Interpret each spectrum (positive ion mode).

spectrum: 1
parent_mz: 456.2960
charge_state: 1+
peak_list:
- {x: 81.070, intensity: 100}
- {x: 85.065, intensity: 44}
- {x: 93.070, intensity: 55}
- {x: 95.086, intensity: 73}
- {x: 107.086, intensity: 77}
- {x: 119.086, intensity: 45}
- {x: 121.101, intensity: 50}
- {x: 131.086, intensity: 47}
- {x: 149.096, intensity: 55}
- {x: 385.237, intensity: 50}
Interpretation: The ion is C24H42NO7+. RT = 4.0 min.
Annotated peaks: 81.070: C6H9+ | 85.065: C5H9O+ | 93.070: C7H9+ | 95.086: C7H11+ | 107.086: C8H11+ | 119.086: C9H11+ | 121.101: C9H13+ | 131.086: C10H11+ | 149.096: C10H13O+ | 385.237: C24H33O4+ loss of H9NO3

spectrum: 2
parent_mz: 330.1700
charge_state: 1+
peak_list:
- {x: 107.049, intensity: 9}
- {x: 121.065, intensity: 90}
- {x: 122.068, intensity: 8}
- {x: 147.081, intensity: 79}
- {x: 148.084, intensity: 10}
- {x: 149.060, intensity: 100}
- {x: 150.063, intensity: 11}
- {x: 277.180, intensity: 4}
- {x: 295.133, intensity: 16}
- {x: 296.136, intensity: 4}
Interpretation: Ion C19H24NO4+, likely [M+NH4]+ of C19H20O4; structure open. RT = 4.0 min.
Possible structures for C19H20O4 [M+NH4]+ (probability): O=C(CCc1cccc(O)c1)CC(=O)CCc1cccc(O)c1 (in silico) 0.21 | none of these 0.79
Annotated peaks: 107.049: C7H7O+ | 121.065: C8H9O+ | 147.081: C10H11O+ | 149.060: C9H9O2+ | 295.133: C19H19O3+ loss of H2O + NH3

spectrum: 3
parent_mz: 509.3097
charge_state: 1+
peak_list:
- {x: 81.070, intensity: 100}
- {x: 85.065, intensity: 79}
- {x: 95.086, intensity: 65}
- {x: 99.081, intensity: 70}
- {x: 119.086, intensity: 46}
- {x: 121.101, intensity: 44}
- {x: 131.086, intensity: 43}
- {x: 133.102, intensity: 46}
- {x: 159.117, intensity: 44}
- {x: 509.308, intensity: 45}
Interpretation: The ion is C28H45O8+. RT = 4.0 min.
Annotated peaks: 81.070: C6H9+ | 85.065: C5H9O+ | 95.086: C7H11+ | 99.081: C6H11O+ | 119.086: C9H11+ | 121.101: C9H13+ | 131.086: C10H11+ | 133.102: C10H13+ | 159.117: C12H15+ | 509.308: precursor

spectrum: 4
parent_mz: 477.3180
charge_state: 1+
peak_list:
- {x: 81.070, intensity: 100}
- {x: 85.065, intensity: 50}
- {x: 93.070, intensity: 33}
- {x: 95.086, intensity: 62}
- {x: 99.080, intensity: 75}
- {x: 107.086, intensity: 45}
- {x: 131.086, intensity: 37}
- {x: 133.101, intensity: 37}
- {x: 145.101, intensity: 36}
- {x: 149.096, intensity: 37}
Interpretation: The ion is C28H45O6+. Likely class: Prenol lipids. RT = 4.0 min.
Annotated peaks: 81.070: C6H9+ | 85.065: C5H9O+ | 93.070: C7H9+ | 95.086: C7H11+ | 99.080: C6H11O+ | 107.086: C8H11+ | 131.086: C10H11+ | 133.101: C10H13+ | 145.101: C11H13+ | 149.096: C10H13O+

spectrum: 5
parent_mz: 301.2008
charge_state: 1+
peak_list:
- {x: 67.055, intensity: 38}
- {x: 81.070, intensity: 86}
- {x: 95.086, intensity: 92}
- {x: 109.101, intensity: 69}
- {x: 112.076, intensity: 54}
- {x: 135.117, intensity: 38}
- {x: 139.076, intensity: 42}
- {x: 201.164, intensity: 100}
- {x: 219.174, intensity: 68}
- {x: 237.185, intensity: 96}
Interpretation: Ion C16H29O5+, likely [M+H]+ of C16H28O5; structure open. RT = 4.0 min.
Possible structures for C16H28O5 [M+H]+ (probability): O=C(O)CCCCCCCC(=O)CCCCCCC(=O)O (in silico) 0.11 | none of these 0.89
Annotated peaks: 67.055: C5H7+ | 81.070: C6H9+ | 95.086: C7H11+ | 109.101: C8H13+ | 135.117: C10H15+ | 139.076: C8H11O2+ | 201.164: C15H21+ | 219.174: C15H23O+ loss of CH6O4 | 237.185: C15H25O2+ loss of CH2O2 + H2O

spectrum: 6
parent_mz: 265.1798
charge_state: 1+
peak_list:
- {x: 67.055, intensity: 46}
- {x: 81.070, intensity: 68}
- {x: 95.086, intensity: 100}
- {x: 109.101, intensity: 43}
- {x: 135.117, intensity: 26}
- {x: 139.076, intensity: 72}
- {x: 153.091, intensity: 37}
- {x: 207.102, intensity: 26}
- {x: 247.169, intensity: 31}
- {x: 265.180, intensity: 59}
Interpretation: Level 4: C16H25O3+. RT = 4.1 min.
Annotated peaks: 67.055: C5H7+ | 81.070: C6H9+ | 95.086: C7H11+ | 109.101: C8H13+ | 135.117: C10H15+ | 139.076: C8H11O2+ | 153.091: C9H13O2+ | 207.102: C12H15O3+ loss of C4H10 | 247.169: C16H23O2+ loss of H2O | 265.180: precursor

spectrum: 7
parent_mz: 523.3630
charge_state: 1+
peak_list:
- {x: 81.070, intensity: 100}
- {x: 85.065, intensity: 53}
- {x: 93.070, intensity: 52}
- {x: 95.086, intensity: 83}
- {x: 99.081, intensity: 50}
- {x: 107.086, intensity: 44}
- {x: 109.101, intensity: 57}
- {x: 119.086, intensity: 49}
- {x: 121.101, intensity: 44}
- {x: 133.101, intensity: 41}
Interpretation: C30H51O7+ fits the precursor and fragments; [M+H]+ of C30H50O7. Structure not assigned. RT = 4.1 min.
Annotated peaks: 81.070: C6H9+ | 85.065: C5H9O+ | 93.070: C7H9+ | 95.086: C7H11+ | 99.081: C6H11O+ | 107.086: C8H11+ | 109.101: C8H13+ | 119.086: C9H11+ | 121.101: C9H13+ | 133.101: C10H13+

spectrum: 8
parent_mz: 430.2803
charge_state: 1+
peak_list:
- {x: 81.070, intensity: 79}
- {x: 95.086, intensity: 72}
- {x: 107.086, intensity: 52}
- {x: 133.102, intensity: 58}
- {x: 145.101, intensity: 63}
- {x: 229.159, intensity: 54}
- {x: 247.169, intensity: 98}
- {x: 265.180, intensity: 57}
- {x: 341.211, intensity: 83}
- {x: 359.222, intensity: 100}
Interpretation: Ion C22H40NO7+, likely [M+NH4]+ of C22H36O7; structure open. RT = 4.1 min.
Annotated peaks: 81.070: C6H9+ | 95.086: C7H11+ | 107.086: C8H11+ | 133.102: C10H13+ | 145.101: C11H13+ | 229.159: C16H21O+ | 265.180: C16H25O3+ | 341.211: C22H29O3+ loss of H11NO4 | 359.222: C22H31O4+ loss of H9NO3

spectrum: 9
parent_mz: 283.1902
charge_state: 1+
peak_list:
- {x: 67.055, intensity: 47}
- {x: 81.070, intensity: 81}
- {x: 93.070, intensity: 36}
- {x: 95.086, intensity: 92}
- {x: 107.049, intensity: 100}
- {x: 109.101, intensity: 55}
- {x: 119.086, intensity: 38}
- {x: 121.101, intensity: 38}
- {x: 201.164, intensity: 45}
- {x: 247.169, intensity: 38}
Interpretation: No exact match. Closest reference: FA 18:2;O3 ([M+H-H2O]+ 311.2217), shifted by -28.0313 (-C2H4). That gives C16H27O4+. The link is tentative. RT = 4.1 min.
Annotated peaks: 67.055: C5H7+ | 81.070: C6H9+ | 93.070: C7H9+ | 95.086: C7H11+ | 107.049: C7H7O+ | 109.101: C8H13+ | 119.086: C9H11+ | 121.101: C9H13+ | 201.164: C15H21+ loss of CH6O4 | 247.169: C16H23O2+ loss of 2 H2O

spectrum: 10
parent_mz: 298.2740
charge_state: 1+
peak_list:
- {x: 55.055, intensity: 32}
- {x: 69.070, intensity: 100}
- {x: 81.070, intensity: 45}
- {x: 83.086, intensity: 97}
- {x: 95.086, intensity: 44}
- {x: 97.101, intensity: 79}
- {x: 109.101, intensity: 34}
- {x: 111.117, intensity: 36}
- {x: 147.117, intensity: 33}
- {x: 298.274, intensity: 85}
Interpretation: The ion is C18H36NO2+. RT = 4.1 min.
Annotated peaks: 55.055: C4H7+ | 69.070: C5H9+ | 81.070: C6H9+ | 83.086: C6H11+ | 95.086: C7H11+ | 97.101: C7H13+ | 109.101: C8H13+ | 111.117: C8H15+ | 147.117: C11H15+ | 298.274: precursor

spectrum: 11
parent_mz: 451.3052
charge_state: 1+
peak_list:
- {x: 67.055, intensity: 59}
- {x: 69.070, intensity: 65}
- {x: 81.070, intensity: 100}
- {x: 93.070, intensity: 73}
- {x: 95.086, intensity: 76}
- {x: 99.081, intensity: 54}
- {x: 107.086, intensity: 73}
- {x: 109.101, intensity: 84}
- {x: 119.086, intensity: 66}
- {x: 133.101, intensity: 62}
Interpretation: Tentative composition C26H43O6+. RT = 4.1 min.
Annotated peaks: 67.055: C5H7+ | 69.070: C5H9+ | 81.070: C6H9+ | 93.070: C7H9+ | 95.086: C7H11+ | 99.081: C6H11O+ | 107.086: C8H11+ | 109.101: C8H13+ | 119.086: C9H11+ | 133.101: C10H13+

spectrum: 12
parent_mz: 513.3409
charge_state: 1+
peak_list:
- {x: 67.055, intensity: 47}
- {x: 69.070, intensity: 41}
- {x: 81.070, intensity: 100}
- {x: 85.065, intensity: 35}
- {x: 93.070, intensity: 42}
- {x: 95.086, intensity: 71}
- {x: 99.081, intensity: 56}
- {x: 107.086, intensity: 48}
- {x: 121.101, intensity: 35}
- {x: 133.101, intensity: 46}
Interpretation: Tentative composition C28H49O8+. This ion alone may not settle the call. RT = 4.1 min.
Annotated peaks: 67.055: C5H7+ | 69.070: C5H9+ | 81.070: C6H9+ | 85.065: C5H9O+ | 93.070: C7H9+ | 95.086: C7H11+ | 99.081: C6H11O+ | 107.086: C8H11+ | 121.101: C9H13+ | 133.101: C10H13+

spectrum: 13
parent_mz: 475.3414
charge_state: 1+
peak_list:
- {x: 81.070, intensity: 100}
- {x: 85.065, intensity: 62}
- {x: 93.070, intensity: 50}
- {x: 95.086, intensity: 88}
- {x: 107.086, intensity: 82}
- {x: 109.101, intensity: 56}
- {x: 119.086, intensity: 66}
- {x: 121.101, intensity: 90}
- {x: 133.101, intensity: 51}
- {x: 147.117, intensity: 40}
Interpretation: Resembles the [M+H]+ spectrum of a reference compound (CC(C(O)C=CC(C)(C)O)C1CCC2(C)C3C(=O)C=C4C(CCC(O)C4(C)C)C3(C)CCC12C, m/z 473.3625); the precursor differs by +O -CH2. So [M+H]+ of C29H46O5. The scaffold is a hypothesis. RT = 4.1 min.
Annotated peaks: 81.070: C6H9+ | 85.065: C5H9O+ | 93.070: C7H9+ | 95.086: C7H11+ | 107.086: C8H11+ | 109.101: C8H13+ | 119.086: C9H11+ | 121.101: C9H13+ | 133.101: C10H13+ | 147.117: C11H15+

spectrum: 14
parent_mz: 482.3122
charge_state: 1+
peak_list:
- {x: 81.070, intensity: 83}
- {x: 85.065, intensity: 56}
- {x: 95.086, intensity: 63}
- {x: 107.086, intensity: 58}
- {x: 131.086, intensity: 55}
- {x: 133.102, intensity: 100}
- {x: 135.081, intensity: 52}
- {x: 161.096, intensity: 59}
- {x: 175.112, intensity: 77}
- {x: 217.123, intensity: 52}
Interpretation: Precursor ion composition C26H44NO7+; no structure assigned. RT = 4.2 min.
Annotated peaks: 81.070: C6H9+ | 85.065: C5H9O+ | 95.086: C7H11+ | 107.086: C8H11+ | 131.086: C10H11+ | 133.102: C10H13+ | 135.081: C9H11O+ | 161.096: C11H13O+ | 175.112: C12H15O+ | 217.123: C14H17O2+

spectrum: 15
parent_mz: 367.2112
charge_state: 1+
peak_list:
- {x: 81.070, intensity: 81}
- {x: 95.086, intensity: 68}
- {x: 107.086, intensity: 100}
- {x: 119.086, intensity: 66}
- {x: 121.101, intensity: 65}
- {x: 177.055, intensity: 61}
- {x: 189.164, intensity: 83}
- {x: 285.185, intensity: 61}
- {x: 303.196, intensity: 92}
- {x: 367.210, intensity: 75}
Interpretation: Unassigned. RT = 4.2 min

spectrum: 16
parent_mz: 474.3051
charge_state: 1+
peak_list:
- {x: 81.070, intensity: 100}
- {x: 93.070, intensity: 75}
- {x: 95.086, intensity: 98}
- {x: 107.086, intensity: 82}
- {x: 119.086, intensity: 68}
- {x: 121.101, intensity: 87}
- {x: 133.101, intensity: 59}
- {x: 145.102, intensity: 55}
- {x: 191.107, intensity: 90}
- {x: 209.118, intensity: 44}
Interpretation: Ion C24H44NO8+; neutral C24H40O8, RDBE 5; structure open. RT = 4.2 min.
Annotated peaks: 81.070: C6H9+ | 93.070: C7H9+ | 95.086: C7H11+ | 107.086: C8H11+ | 119.086: C9H11+ | 121.101: C9H13+ | 133.101: C10H13+ | 145.102: C11H13+ | 191.107: C12H15O2+ | 209.118: C12H17O3+

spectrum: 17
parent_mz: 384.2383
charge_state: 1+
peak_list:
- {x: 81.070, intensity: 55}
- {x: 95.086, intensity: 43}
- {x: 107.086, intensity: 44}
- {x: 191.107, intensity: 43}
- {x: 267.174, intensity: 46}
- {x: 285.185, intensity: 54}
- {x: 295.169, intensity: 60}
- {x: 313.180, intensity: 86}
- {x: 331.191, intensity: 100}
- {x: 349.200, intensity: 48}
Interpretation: Ion C20H34NO6+, likely [M+NH4]+ of C20H30O6; structure open. RT = 4.2 min.
Annotated peaks: 81.070: C6H9+ | 95.086: C7H11+ | 107.086: C8H11+ | 191.107: C12H15O2+ | 267.174: C19H23O+ | 285.185: C19H25O2+ loss of CH9NO4 | 295.169: C20H23O2+ loss of H11NO4 | 313.180: C20H25O3+ loss of H9NO3 | 331.191: C20H27O4+ loss of 2 H2O + NH3 | 349.200: C20H29O5+ loss of H2O + NH3

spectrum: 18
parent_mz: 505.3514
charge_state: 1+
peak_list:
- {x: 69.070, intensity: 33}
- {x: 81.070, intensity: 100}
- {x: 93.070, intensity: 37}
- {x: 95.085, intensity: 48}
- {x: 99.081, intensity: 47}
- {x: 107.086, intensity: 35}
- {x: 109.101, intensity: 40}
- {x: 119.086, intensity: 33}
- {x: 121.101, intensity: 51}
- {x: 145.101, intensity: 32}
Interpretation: The ion is C30H49O6+. RT = 4.2 min.
Annotated peaks: 69.070: C5H9+ | 81.070: C6H9+ | 93.070: C7H9+ | 95.085: C7H11+ | 99.081: C6H11O+ | 107.086: C8H11+ | 109.101: C8H13+ | 119.086: C9H11+ | 121.101: C9H13+ | 145.101: C11H13+

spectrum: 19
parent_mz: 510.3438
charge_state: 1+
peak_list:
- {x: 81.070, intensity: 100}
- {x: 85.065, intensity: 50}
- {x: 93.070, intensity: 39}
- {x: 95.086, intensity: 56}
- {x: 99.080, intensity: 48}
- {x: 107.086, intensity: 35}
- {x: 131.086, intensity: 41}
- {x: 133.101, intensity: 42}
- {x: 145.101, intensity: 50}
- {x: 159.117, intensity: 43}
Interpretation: Ion C28H48NO7+, likely [M+NH4]+ of C28H44O7; structure open. RT = 4.2 min.
Annotated peaks: 81.070: C6H9+ | 85.065: C5H9O+ | 93.070: C7H9+ | 95.086: C7H11+ | 99.080: C6H11O+ | 107.086: C8H11+ | 131.086: C10H11+ | 133.101: C10H13+ | 145.101: C11H13+ | 159.117: C12H15+

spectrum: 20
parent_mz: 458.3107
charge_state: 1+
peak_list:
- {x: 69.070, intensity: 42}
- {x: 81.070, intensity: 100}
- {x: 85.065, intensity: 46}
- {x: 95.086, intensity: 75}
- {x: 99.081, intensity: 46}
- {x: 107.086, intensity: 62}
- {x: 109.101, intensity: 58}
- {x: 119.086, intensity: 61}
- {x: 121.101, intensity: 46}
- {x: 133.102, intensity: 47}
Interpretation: Ion C24H44NO7+, likely [M+NH4]+ of C24H40O7; structure open. RT = 4.2 min.
Annotated peaks: 69.070: C5H9+ | 81.070: C6H9+ | 85.065: C5H9O+ | 95.086: C7H11+ | 99.081: C6H11O+ | 107.086: C8H11+ | 109.101: C8H13+ | 119.086: C9H11+ | 121.101: C9H13+ | 133.102: C10H13+

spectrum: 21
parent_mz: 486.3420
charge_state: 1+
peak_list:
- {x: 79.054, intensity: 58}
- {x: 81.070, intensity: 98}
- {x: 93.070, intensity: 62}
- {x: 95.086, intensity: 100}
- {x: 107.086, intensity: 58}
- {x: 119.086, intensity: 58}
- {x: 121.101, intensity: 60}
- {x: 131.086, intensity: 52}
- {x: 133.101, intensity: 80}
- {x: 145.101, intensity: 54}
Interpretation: Tentative composition C26H48NO7+. RT = 4.2 min.
Annotated peaks: 79.054: C6H7+ | 81.070: C6H9+ | 93.070: C7H9+ | 95.086: C7H11+ | 107.086: C8H11+ | 119.086: C9H11+ | 121.101: C9H13+ | 131.086: C10H11+ | 133.101: C10H13+ | 145.101: C11H13+

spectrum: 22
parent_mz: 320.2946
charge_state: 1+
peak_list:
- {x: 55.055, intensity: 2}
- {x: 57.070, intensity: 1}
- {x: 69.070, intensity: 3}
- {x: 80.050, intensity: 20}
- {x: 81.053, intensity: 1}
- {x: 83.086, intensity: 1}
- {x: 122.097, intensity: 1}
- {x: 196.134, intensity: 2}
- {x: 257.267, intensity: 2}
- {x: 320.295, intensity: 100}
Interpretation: Ion C21H38NO+, likely [M]+ of C21H38NO; structure open. Likely class: Pyridines and derivatives. RT = 4.3 min.
Possible structures for C21H38NO [M]+ (probability): 16-pyridin-1-ium-1-ylhexadecan-1-ol, OCCCCCCCCCCCCCCCC[n+]1ccccc1 0.16 | none of these 0.84
Annotated peaks: 55.055: C4H7+ | 57.070: C4H9+ | 69.070: C5H9+ | 80.050: C5H6N+ | 83.086: C6H11+ | 122.097: C8H12N+ | 320.295: precursor

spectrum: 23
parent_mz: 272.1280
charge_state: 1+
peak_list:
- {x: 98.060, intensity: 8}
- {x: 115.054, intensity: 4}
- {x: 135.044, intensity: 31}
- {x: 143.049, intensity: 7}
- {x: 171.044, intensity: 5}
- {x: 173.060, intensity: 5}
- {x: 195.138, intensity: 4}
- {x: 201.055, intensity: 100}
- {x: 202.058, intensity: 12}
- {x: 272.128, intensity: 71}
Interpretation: Formula C16H17NO3, ion [M+H]+. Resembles Piperyline (O=C(C=CC=Cc1ccc2c(c1)OCO2)N1CCCC1) but not peak for peak; possibly an isomer. Compound class: Benzodioxoles. RT = 4.3 min.
Annotated peaks: 98.060: C5H8NO+ | 115.054: C9H7+ | 135.044: C8H7O2+ | 143.049: C10H7O+ | 171.044: C11H7O2+ | 173.060: C11H9O2+ loss of C5H9NO | 201.055: C12H9O3+ loss of C4H9N | 272.128: precursor

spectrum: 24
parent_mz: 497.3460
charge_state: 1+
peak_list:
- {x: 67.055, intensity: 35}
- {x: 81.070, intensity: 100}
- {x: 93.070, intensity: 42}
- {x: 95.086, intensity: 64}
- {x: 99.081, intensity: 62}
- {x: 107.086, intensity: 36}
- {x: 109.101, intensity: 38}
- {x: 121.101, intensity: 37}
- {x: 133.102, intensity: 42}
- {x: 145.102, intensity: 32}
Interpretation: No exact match. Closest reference: Panuosterone, CC(C)C(C)(O)CC(O)C(C)(O)C1CCC2(O)C3=CC(=O)C4CC(O)C(O)CC4(C)C3CCC12C ([M+H]+ 495.3316), shifted by +2.0157 (+H2). Formula C28H48O7, [M+H]+. The link is tentative. RT = 4.3 min.
Annotated peaks: 67.055: C5H7+ | 81.070: C6H9+ | 93.070: C7H9+ | 95.086: C7H11+ | 99.081: C6H11O+ | 107.086: C8H11+ | 109.101: C8H13+ | 121.101: C9H13+ | 133.102: C10H13+ | 145.102: C11H13+

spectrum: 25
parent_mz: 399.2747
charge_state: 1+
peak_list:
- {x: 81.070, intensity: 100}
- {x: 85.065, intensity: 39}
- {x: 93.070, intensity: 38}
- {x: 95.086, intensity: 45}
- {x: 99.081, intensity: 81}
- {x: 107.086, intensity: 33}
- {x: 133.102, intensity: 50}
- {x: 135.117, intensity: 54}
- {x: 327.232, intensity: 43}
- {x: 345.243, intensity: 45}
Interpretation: Ion C22H39O6+, likely [M+H]+ of C22H38O6; structure open. RT = 4.3 min.
Annotated peaks: 81.070: C6H9+ | 85.065: C5H9O+ | 93.070: C7H9+ | 95.086: C7H11+ | 99.081: C6H11O+ | 107.086: C8H11+ | 133.102: C10H13+ | 135.117: C10H15+ | 327.232: C22H31O2+ loss of H8O4 | 345.243: C22H33O3+ loss of 3 H2O

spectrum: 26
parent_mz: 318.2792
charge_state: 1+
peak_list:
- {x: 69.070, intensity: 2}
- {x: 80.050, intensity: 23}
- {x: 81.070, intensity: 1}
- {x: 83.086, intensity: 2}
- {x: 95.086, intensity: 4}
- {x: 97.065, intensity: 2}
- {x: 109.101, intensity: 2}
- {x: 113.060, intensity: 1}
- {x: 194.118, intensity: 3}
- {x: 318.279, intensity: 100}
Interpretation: The ion is C21H36NO+. RT = 4.4 min.
Annotated peaks: 69.070: C5H9+ | 80.050: C5H6N+ | 81.070: C6H9+ | 83.086: C6H11+ | 95.086: C7H11+ | 97.065: C6H9O+ | 109.101: C8H13+ | 318.279: precursor

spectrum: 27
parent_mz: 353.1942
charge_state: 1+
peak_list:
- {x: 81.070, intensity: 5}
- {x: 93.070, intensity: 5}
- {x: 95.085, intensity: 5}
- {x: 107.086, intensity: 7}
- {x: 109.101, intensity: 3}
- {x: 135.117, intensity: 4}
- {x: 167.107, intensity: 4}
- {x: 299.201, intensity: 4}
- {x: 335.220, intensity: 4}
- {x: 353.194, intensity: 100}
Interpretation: Ion C17H30NaO6+, likely [M+Na]+ of C17H30O6; structure open. This ion alone may not settle the call. RT = 4.4 min.
Annotated peaks: 81.070: C6H9+ | 93.070: C7H9+ | 95.085: C7H11+ | 107.086: C8H11+ | 109.101: C8H13+ | 135.117: C10H15+ | 167.107: C10H15O2+ | 353.194: precursor

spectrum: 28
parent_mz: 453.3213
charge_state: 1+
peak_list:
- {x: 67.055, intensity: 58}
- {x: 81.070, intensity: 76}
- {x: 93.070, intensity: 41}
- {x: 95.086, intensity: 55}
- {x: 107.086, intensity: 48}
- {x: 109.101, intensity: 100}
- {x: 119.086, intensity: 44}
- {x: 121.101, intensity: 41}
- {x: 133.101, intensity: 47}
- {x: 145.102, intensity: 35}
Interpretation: Tentative composition C26H45O6+. This ion alone may not settle the call. RT = 4.4 min.
Annotated peaks: 67.055: C5H7+ | 81.070: C6H9+ | 93.070: C7H9+ | 95.086: C7H11+ | 107.086: C8H11+ | 109.101: C8H13+ | 119.086: C9H11+ | 121.101: C9H13+ | 133.101: C10H13+ | 145.102: C11H13+

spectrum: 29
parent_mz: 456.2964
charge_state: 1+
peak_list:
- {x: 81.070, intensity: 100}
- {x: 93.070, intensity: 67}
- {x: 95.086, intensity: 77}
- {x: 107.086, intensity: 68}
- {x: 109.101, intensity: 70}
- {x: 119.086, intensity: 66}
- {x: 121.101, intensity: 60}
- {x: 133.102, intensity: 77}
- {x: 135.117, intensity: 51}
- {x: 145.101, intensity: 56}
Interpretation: Ion C24H42NO7+, likely [M+NH4]+ of C24H38O7; structure open. RT = 4.4 min.
Annotated peaks: 81.070: C6H9+ | 93.070: C7H9+ | 95.086: C7H11+ | 107.086: C8H11+ | 109.101: C8H13+ | 119.086: C9H11+ | 121.101: C9H13+ | 133.102: C10H13+ | 135.117: C10H15+ | 145.101: C11H13+

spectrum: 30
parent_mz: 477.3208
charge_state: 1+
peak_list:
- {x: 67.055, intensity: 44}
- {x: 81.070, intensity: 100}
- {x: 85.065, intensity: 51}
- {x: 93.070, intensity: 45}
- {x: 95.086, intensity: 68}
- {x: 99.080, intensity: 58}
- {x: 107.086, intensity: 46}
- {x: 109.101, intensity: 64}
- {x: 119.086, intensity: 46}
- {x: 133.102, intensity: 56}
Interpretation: The ion is C28H45O6+. Likely class: Prenol lipids. RT = 4.4 min.
Annotated peaks: 67.055: C5H7+ | 81.070: C6H9+ | 85.065: C5H9O+ | 93.070: C7H9+ | 95.086: C7H11+ | 99.080: C6H11O+ | 107.086: C8H11+ | 109.101: C8H13+ | 119.086: C9H11+ | 133.102: C10H13+

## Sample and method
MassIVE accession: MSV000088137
